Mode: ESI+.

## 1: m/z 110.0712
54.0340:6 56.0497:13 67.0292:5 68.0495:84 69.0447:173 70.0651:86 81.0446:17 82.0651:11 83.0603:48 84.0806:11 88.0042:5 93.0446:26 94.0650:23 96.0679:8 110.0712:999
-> The ion is C5H8N3+. May be an in-source fragment. tR 633 s.

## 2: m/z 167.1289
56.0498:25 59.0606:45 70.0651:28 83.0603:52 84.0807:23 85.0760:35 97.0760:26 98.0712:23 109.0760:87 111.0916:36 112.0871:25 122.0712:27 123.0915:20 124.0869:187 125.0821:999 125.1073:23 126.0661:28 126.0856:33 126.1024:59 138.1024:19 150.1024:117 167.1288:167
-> The ion is C8H15N4+. tR 627 s.

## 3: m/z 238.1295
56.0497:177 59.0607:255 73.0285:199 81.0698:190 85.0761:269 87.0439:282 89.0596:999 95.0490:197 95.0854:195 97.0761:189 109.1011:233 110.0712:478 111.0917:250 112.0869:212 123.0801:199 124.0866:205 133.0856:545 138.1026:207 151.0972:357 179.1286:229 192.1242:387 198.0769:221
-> The ion is C10H16N5O2+. Another ion of the same compound would help confirm this. tR 626 s.

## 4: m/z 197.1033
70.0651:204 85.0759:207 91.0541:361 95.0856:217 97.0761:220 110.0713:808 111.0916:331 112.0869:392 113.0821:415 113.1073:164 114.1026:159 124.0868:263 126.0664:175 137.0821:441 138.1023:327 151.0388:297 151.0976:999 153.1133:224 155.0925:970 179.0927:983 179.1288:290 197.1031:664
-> Ion C8H13N4O2+, likely [M+H]+ of C8H12N4O2; structure open. tR 627 s.

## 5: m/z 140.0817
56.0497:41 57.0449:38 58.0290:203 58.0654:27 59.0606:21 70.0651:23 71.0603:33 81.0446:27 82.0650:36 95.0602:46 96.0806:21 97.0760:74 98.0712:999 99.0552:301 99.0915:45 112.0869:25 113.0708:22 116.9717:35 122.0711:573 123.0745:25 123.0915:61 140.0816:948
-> The ion is C6H10N3O+. tR 633 s.

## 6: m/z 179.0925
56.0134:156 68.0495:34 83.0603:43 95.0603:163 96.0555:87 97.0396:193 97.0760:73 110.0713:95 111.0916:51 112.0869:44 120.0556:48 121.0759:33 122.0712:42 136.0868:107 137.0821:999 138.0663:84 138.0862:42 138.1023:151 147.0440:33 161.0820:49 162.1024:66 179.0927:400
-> The ion is C8H11N4O+. tR 618 s.

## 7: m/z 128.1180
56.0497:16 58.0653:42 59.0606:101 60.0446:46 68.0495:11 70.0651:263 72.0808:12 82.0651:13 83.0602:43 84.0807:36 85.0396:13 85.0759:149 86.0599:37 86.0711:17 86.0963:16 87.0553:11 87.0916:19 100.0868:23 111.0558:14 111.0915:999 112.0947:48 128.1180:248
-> The ion is C6H14N3+. tR 622 s.
Structure candidates for C6H13N3 [M+H]+, most likely first: 0.10 2-(2-methyl-4,5-dihydroimidazol-1-yl)ethanamine, CC1=NCCN1CCN; 0.90 none of these

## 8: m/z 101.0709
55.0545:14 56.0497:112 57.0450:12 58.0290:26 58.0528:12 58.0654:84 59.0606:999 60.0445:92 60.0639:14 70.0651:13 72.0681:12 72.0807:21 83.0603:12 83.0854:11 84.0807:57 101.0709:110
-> Ion C4H9N2O+, likely [M+H]+ of C4H8N2O; structure open. tR 622 s.

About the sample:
Source given for the study: built environment
Acquired on: Q Exactive
Material: metal surface swab
Setting: research building
Extract: 50% ethanol
Method: C18 positive ESI Q Exactive Plus
Surface location: stair_handrail
Dataset: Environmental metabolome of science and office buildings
Keywords: built environment
Accession: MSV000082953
